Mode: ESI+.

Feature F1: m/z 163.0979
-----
163.098 ... 92 (precursor)
148.087 ... 6
140.082 ... 13
136.087 ... 38 (C7H10N3+ (HCN lost))
124.088 ... 10 (C6H10N3+ (C2HN lost))
123.079 ... 36 (C6H9N3+•)
123.067 ... 6 (C5H7N4+ (C3H4 lost))
122.071 ... 100 (C6H8N3+ (C2H3N lost))
121.076 ... 7 (C7H9N2+ (CH2N2 lost))
121.064 ... 7
107.061 ... 5 (C6H7N2+ (C2H4N2 lost))
105.034 ... 10
98.072 ... 5 (C4H8N3+ (C4H3N lost))
97.076 ... 10 (C5H9N2+ (C3H2N2 lost))
95.061 ... 13 (C5H7N2+ (C3H4N2 lost))
83.061 ... 13 (C4H7N2+ (C4H4N2 lost))
82.053 ... 33
81.045 ... 38 (C4H5N2+ (C4H6N2 lost))
-----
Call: The ion is C8H11N4+. Elutes at 403 s.

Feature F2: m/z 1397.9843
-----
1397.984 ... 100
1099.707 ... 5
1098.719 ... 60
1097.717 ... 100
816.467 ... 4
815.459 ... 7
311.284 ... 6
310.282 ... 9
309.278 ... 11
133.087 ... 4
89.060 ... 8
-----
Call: Unknown. Elutes at 416 s.

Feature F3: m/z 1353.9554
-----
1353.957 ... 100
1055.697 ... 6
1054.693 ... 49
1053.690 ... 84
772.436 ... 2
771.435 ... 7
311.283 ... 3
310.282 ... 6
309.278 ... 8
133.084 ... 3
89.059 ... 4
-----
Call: Unknown. Elutes at 417 s.

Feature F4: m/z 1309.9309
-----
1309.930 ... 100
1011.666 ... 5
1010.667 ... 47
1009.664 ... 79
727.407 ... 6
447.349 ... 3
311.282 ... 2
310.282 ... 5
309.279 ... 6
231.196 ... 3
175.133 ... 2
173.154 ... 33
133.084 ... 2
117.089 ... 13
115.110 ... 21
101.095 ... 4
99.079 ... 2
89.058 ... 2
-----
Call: No annotation. Elutes at 418 s.

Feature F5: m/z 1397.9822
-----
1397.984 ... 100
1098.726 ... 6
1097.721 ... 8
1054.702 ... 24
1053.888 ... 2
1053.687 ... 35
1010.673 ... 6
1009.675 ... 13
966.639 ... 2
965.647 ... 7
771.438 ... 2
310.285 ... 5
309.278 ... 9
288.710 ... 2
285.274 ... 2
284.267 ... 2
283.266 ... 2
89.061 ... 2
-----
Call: Not annotated. Elutes at 426 s.

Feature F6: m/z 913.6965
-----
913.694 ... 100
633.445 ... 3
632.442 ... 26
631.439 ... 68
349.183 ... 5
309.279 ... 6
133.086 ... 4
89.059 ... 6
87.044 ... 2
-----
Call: Unknown. Elutes at 435 s.

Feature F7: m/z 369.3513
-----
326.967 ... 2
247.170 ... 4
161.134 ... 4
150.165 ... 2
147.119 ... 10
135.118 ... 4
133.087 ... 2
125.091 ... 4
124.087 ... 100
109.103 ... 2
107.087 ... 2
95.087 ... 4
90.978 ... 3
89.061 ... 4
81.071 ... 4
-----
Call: No confident match or formula. Elutes at 481 s.

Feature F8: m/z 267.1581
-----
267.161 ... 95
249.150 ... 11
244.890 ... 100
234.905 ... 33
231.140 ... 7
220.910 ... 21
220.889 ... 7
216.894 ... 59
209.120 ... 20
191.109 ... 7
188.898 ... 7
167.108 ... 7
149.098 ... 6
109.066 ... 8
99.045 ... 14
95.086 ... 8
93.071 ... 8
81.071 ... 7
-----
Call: Unknown. Elutes at 486 s.

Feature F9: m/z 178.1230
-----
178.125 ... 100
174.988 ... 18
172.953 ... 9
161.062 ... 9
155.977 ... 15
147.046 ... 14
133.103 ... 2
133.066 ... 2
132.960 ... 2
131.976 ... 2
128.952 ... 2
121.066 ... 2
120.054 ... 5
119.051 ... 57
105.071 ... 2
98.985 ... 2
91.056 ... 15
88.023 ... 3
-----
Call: No annotation. Elutes at 492 s.

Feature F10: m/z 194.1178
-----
194.118 ... 100 (precursor)
188.927 ... 5
172.955 ... 5
170.973 ... 31
149.963 ... 5
142.978 ... 14
141.970 ... 12
138.066 ... 17
136.049 ... 6
135.044 ... 65 (C8H7O2+ (C3H9N lost))
133.087 ... 5
118.956 ... 3
113.965 ... 5
109.959 ... 10
107.051 ... 6
105.071 ... 3
89.060 ... 28
82.935 ... 6
-----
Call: The ion is C11H16NO2+. Elutes at 503 s.

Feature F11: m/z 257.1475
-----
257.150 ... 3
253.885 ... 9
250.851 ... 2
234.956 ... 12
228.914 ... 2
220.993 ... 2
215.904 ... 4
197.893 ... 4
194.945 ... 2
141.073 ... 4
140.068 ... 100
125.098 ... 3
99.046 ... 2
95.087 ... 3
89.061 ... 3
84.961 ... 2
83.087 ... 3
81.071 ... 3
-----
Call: No annotation. Elutes at 506 s.

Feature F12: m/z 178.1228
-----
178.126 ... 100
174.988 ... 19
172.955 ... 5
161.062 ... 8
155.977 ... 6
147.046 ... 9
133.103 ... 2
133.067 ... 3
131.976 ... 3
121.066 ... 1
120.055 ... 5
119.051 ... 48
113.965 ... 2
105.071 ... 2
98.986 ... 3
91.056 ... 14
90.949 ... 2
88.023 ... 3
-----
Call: No annotation. Elutes at 514 s.

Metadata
Listed for the study as a whole: Homo sapiens, environmental samples
Acquired on: Orbitrap (Q-Exactive)
Preparation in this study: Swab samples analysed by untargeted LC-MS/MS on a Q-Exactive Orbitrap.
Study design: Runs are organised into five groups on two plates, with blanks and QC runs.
Sample metadata: material: swab
